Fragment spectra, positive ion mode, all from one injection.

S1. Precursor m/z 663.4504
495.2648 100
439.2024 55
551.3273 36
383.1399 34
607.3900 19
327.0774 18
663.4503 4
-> [M+H]+ of Tris(2,4-di-tert-butylphenyl)phosphate (C42H63O4P); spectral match. CC(C)(C)c1ccc(OP(=O)(Oc2ccc(C(C)(C)C)cc2C(C)(C)C)Oc2ccc(C(C)(C)C)cc2C(C)(C)C)c(C(C)(C)C)c1. Belongs to Organic phosphoric acids and derivatives. Retention time: 514 s.
Peaks: 663.4503 = precursor; 607.3900 = C38H56O4P+ loss of C4H8; 551.3273 = C34H48O4P+; 495.2648 = C30H40O4P+; 439.2024 = C26H32O4P+; 383.1399 = C22H24O4P+

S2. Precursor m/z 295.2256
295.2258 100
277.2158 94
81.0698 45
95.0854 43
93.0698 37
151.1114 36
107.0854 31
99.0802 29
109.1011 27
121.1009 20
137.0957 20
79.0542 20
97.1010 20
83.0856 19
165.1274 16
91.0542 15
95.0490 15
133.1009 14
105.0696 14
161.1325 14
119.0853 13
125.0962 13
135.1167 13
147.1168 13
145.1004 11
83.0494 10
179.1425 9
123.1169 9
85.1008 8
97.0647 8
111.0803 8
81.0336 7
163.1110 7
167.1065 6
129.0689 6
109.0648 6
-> Ion formula C18H31O3+; adduct and structure open. Estimated probability 1.00. Retention time: 434 s.
Peaks: 295.2258 = precursor; 277.2158 = C18H29O2+ loss of H2O; 179.1425 = C12H19O+; 167.1065 = C10H15O2+; 165.1274 = C11H17O+; 163.1110 = C11H15O+; 161.1325 = C12H17+; 151.1114 = C10H15O+; 147.1168 = C11H15+; 145.1004 = C11H13+; 137.0957 = C9H13O+; 135.1167 = C10H15+; 133.1009 = C10H13+; 129.0689 = C10H9+; 125.0962 = C8H13O+; 123.1169 = C9H15+; 121.1009 = C9H13+; 119.0853 = C9H11+; 111.0803 = C7H11O+; 109.1011 = C8H13+; 109.0648 = C7H9O+; 107.0854 = C8H11+; 105.0696 = C8H9+; 99.0802 = C6H11O+; 97.1010 = C7H13+; 97.0647 = C6H9O+; 95.0854 = C7H11+; 95.0490 = C6H7O+; 93.0698 = C7H9+; 91.0542 = C7H7+; 85.1008 = C6H13+; 83.0856 = C6H11+; 83.0494 = C5H7O+; 81.0698 = C6H9+; 81.0336 = C5H5O+; 79.0542 = C6H7+

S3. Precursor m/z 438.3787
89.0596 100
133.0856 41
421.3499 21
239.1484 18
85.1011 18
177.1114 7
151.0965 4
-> Ion C23H52NO6+, likely [M+NH4]+ of C23H48O6; structure open. Estimated probability 0.98. Retention time: 416 s.
Structure candidates for C23H48O6 [M+NH4]+, most likely first: 2-[2-[2-[2-(2-tridecoxyethoxy)ethoxy]ethoxy]ethoxy]ethanol, CCCCCCCCCCCCCOCCOCCOCCOCCOCCO (0.30); none of these (0.70)
Peaks: 421.3499 = C23H49O6+ loss of NH3; 239.1484 = C10H23O6+; 85.1011 = C6H13+

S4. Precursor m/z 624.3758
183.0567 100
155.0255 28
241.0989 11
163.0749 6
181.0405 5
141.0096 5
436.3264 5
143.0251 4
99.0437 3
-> Unassigned. Retention time: 412 s.

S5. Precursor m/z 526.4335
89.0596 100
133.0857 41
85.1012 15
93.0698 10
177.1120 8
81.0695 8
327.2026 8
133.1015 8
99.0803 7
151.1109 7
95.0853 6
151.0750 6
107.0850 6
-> Ion C27H60NO8+, likely [M+NH4]+ of C27H56O8; structure open. Class: Organooxygen compounds. Estimated probability 0.93. Retention time: 417 s.
Structure candidates for C27H56O8 [M+NH4]+, most likely first: CCCCCCCCCCCCCOCCOCCOCCOCCOCCOCCOCCO (0.30); CC(C)CCCCCCCCCCOCCOCCOCCOCCOCCOCCOCCO (0.16); none of these (0.54)
Peaks: 151.1109 = C10H15O+; 151.0750 = C9H11O2+; 133.1015 = C10H13+; 107.0850 = C8H11+; 99.0803 = C6H11O+; 95.0853 = C7H11+; 93.0698 = C7H9+; 85.1012 = C6H13+; 81.0695 = C6H9+

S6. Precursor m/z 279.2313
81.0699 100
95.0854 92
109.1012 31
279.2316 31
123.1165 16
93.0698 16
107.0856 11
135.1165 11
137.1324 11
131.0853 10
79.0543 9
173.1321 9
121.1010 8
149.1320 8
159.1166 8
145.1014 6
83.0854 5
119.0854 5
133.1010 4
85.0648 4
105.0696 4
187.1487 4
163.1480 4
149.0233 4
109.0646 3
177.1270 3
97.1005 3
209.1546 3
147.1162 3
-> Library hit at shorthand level: FA 18:3 | C18H30O2 | [M+H]+. The chain is known only by its carbons and double bonds. Class: fatty acid. Retention time: 429 s.
Peaks: 279.2316 = precursor; 177.1270 = C12H17O+; 163.1480 = C12H19+; 149.1320 = C11H17+; 147.1162 = C11H15+; 145.1014 = C11H13+; 137.1324 = C10H17+; 135.1165 = C10H15+; 133.1010 = C10H13+; 131.0853 = C10H11+; 123.1165 = C9H15+; 121.1010 = C9H13+; 119.0854 = C9H11+; 109.1012 = C8H13+; 107.0856 = C8H11+; 105.0696 = C8H9+; 97.1005 = C7H13+; 95.0854 = C7H11+; 93.0698 = C7H9+; 85.0648 = C5H9O+; 83.0854 = C6H11+; 81.0699 = C6H9+; 79.0543 = C6H7+

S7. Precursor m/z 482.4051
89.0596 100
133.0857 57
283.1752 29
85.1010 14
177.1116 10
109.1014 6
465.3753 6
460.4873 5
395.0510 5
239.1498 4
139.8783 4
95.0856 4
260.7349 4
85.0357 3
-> Ion C25H56NO7+, likely [M+NH4]+ of C25H52O7; structure open. Class: Organooxygen compounds. Estimated probability 0.95. Retention time: 412 s.
Structure candidates for C25H52O7 [M+NH4]+, most likely first: CCCCCCCCCCCCCOCCOCCOCCOCCOCCOCCO (0.30); CC(C)CCCCCCCCCCOCCOCCOCCOCCOCCOCCO (0.09); none of these (0.61)
Peaks: 283.1752 = C12H27O7+; 109.1014 = C8H13+; 95.0856 = C7H11+; 85.1010 = C6H13+

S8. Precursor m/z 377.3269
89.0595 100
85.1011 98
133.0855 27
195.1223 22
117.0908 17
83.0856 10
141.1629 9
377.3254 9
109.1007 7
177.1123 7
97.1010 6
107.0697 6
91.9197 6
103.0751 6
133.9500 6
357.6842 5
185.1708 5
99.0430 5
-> Ion C21H45O5+, likely [M+H]+ of C21H44O5; structure open. Class: Organooxygen compounds. Estimated probability 0.95. Retention time: 418 s.
Peaks: 377.3254 = precursor; 195.1223 = C8H19O5+; 141.1629 = C10H21+; 117.0908 = C6H13O2+; 109.1007 = C8H13+; 107.0697 = C4H11O3+; 103.0751 = C5H11O2+; 99.0430 = C5H7O2+; 97.1010 = C7H13+; 85.1011 = C6H13+; 83.0856 = C6H11+

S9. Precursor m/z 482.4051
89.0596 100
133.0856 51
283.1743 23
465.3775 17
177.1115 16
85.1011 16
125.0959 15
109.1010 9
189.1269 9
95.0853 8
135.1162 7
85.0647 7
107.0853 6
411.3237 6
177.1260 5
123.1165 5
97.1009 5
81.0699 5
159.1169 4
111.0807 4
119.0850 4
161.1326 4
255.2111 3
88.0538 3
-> Ion C25H56NO7+, likely [M+NH4]+ of C25H52O7; structure open. Class: Organooxygen compounds. Estimated probability 0.91. Retention time: 406 s.
Structure candidates for C25H52O7 [M+NH4]+, most likely first: CCCCCCCCCCCCCOCCOCCOCCOCCOCCOCCO (0.30); CC(C)CCCCCCCCCCOCCOCCOCCOCCOCCOCCO (0.09); none of these (0.61)
Peaks: 465.3775 = C25H53O7+ loss of NH3; 283.1743 = C12H27O7+; 189.1269 = C13H17O+; 159.1169 = C12H15+; 135.1162 = C10H15+; 125.0959 = C8H13O+; 123.1165 = C9H15+; 111.0807 = C7H11O+; 109.1010 = C8H13+; 107.0853 = C8H11+; 97.1009 = C7H13+; 95.0853 = C7H11+; 85.1011 = C6H13+; 85.0647 = C5H9O+; 81.0699 = C6H9+

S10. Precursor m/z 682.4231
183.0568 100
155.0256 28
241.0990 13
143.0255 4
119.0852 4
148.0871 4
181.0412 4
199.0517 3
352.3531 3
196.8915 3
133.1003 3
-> No annotation. Retention time: 425 s.

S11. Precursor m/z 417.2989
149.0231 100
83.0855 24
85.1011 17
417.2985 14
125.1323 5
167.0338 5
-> Ion formula probably C26H41O4+. Estimated probability 0.78. Retention time: 441 s.
Peaks: 417.2985 = precursor; 167.0338 = C8H7O4+; 149.0231 = C8H5O3+; 125.1323 = C9H17+; 85.1011 = C6H13+; 83.0855 = C6H11+

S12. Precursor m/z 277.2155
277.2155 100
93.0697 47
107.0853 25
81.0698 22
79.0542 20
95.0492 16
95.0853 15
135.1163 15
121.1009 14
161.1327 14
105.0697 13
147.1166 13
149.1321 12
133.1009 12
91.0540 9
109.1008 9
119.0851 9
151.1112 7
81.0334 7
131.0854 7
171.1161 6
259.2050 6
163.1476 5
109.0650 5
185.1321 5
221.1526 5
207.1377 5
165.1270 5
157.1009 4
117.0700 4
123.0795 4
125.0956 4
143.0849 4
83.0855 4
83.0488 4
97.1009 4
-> Ion formula C18H29O2+; adduct and structure open. Estimated probability 1.00. Retention time: 438 s.
Peaks: 277.2155 = precursor; 259.2050 = C18H27O+ loss of H2O; 221.1526 = C14H21O2+ loss of C4H8; 207.1377 = C13H19O2+ loss of C5H10; 165.1270 = C11H17O+; 163.1476 = C12H19+; 161.1327 = C12H17+; 151.1112 = C10H15O+; 149.1321 = C11H17+; 147.1166 = C11H15+; 143.0849 = C11H11+; 135.1163 = C10H15+; 133.1009 = C10H13+; 131.0854 = C10H11+; 125.0956 = C8H13O+; 123.0795 = C8H11O+; 121.1009 = C9H13+; 119.0851 = C9H11+; 117.0700 = C9H9+; 109.1008 = C8H13+; 109.0650 = C7H9O+; 107.0853 = C8H11+; 105.0697 = C8H9+; 97.1009 = C7H13+; 95.0853 = C7H11+; 95.0492 = C6H7O+; 93.0697 = C7H9+; 91.0540 = C7H7+; 83.0855 = C6H11+; 83.0488 = C5H7O+; 81.0698 = C6H9+; 81.0334 = C5H5O+; 79.0542 = C6H7+

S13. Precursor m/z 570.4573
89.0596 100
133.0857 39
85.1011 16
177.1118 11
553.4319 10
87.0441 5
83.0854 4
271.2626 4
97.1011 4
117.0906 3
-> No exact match. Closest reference: Polidocanol, CCCCCCCCCCCCOCCOCCOCCOCCOCCOCCOCCOCCOCCO ([M+NH4]+ 600.4681), shifted by -30.0106 (-CH2O). Formula C29H60O9, [M+NH4]+. The formula is firmer than the structure. Retention time: 413 s.
Peaks: 553.4319 = C29H61O9+ loss of NH3; 271.2626 = C17H35O2+; 177.1118 = C8H17O4+; 133.0857 = C6H13O3+; 117.0906 = C6H13O2+; 97.1011 = C7H13+; 89.0596 = C4H9O2+; 87.0441 = C4H7O2+; 85.1011 = C6H13+; 83.0854 = C6H11+

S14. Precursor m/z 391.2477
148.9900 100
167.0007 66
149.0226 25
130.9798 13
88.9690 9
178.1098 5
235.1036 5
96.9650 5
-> No annotation. Retention time: 428 s.

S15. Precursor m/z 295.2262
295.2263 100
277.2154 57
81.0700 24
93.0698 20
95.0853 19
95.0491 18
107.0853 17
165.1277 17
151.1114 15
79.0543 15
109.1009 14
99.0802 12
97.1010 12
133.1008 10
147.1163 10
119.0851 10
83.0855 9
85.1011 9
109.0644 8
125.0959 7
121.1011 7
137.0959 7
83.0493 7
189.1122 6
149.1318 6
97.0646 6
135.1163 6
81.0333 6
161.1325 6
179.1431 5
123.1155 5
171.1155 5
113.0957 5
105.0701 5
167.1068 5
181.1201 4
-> Ion formula C18H31O3+; adduct and structure open. Estimated probability 1.00. Retention time: 461 s.
Peaks: 295.2263 = precursor; 277.2154 = C18H29O2+ loss of H2O; 179.1431 = C12H19O+; 167.1068 = C10H15O2+; 165.1277 = C11H17O+; 161.1325 = C12H17+; 151.1114 = C10H15O+; 149.1318 = C11H17+; 147.1163 = C11H15+; 137.0959 = C9H13O+; 135.1163 = C10H15+; 133.1008 = C10H13+; 125.0959 = C8H13O+; 121.1011 = C9H13+; 119.0851 = C9H11+; 113.0957 = C7H13O+; 109.1009 = C8H13+; 109.0644 = C7H9O+; 107.0853 = C8H11+; 105.0701 = C8H9+; 99.0802 = C6H11O+; 97.1010 = C7H13+; 97.0646 = C6H9O+; 95.0853 = C7H11+; 95.0491 = C6H7O+; 93.0698 = C7H9+; 85.1011 = C6H13+; 83.0855 = C6H11+; 83.0493 = C5H7O+; 81.0700 = C6H9+; 81.0333 = C5H5O+; 79.0543 = C6H7+

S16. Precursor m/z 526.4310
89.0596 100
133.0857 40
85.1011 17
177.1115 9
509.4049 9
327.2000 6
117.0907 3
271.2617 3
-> Ion C27H60NO8+, likely [M+NH4]+ of C27H56O8; structure open. Class: Organooxygen compounds. Estimated probability 0.95. Retention time: 416 s.
Structure candidates for C27H56O8 [M+NH4]+, most likely first: CCCCCCCCCCCCCOCCOCCOCCOCCOCCOCCOCCO (0.19); CCCCCCCCCCCC(C)OCCOCCOCCOCCOCCOCCOCCO (in silico) (0.10); none of these (0.71)
Peaks: 509.4049 = C27H57O8+ loss of NH3; 327.2000 = C14H31O8+; 85.1011 = C6H13+

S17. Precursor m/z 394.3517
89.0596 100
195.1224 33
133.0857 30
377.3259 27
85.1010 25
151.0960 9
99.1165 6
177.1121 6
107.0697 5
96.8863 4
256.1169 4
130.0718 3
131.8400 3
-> Ion C21H48NO5+, likely [M+NH4]+ of C21H44O5; structure open. Class: Organooxygen compounds. Estimated probability 0.94. Retention time: 418 s.
Structure candidates for C21H44O5 [M+NH4]+, most likely first: 2-[2-[2-(2-tridecoxyethoxy)ethoxy]ethoxy]ethanol, CCCCCCCCCCCCCOCCOCCOCCOCCO (0.13); 2-[2-[2-(2-tridecan-7-yloxyethoxy)ethoxy]ethoxy]ethanol, CCCCCCC(CCCCCC)OCCOCCOCCOCCO (0.06); CCCCCCCCCCCC(C)OCCOCCOCCOCCO (in silico) (0.04); none of these (0.77)
Peaks: 377.3259 = C21H45O5+ loss of NH3; 195.1224 = C8H19O5+; 151.0960 = C6H15O4+; 107.0697 = C4H11O3+; 99.1165 = C7H15+; 85.1010 = C6H13+

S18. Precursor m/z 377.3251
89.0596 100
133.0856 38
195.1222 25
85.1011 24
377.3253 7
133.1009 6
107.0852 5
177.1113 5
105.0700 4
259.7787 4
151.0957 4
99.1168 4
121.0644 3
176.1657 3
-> Ion formula C21H45O5+; adduct and structure open. Class: Organooxygen compounds. Estimated probability 1.00. Retention time: 407 s.
Peaks: 377.3253 = precursor; 195.1222 = C8H19O5+; 133.1009 = C10H13+; 107.0852 = C8H11+; 105.0700 = C8H9+; 85.1011 = C6H13+

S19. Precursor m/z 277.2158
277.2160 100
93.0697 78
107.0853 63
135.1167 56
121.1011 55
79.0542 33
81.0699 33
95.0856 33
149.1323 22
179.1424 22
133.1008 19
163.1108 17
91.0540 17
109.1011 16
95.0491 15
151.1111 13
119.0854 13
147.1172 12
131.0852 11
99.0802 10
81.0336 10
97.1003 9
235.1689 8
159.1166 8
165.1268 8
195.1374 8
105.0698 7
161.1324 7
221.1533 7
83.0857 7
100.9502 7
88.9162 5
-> Ion formula C18H29O2+; adduct and structure open. Estimated probability 1.00. Retention time: 433 s.
Peaks: 277.2160 = precursor; 235.1689 = C15H23O2+ loss of C3H6; 221.1533 = C14H21O2+ loss of C4H8; 195.1374 = C12H19O2+ loss of C6H10; 179.1424 = C12H19O+ loss of C6H10O; 165.1268 = C11H17O+; 163.1108 = C11H15O+; 161.1324 = C12H17+; 159.1166 = C12H15+; 151.1111 = C10H15O+; 149.1323 = C11H17+; 147.1172 = C11H15+; 135.1167 = C10H15+; 133.1008 = C10H13+; 131.0852 = C10H11+; 121.1011 = C9H13+; 119.0854 = C9H11+; 109.1011 = C8H13+; 107.0853 = C8H11+; 105.0698 = C8H9+; 99.0802 = C6H11O+; 97.1003 = C7H13+; 95.0856 = C7H11+; 95.0491 = C6H7O+; 93.0697 = C7H9+; 91.0540 = C7H7+; 83.0857 = C6H11+; 81.0699 = C6H9+; 81.0336 = C5H5O+; 79.0542 = C6H7+

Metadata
Source given for the study: Homo sapiens
Acquired on: Q Exactive
Setting: house
Extract: ethanol
Material: surface swab
Title: Homechem LCMS data
Keywords: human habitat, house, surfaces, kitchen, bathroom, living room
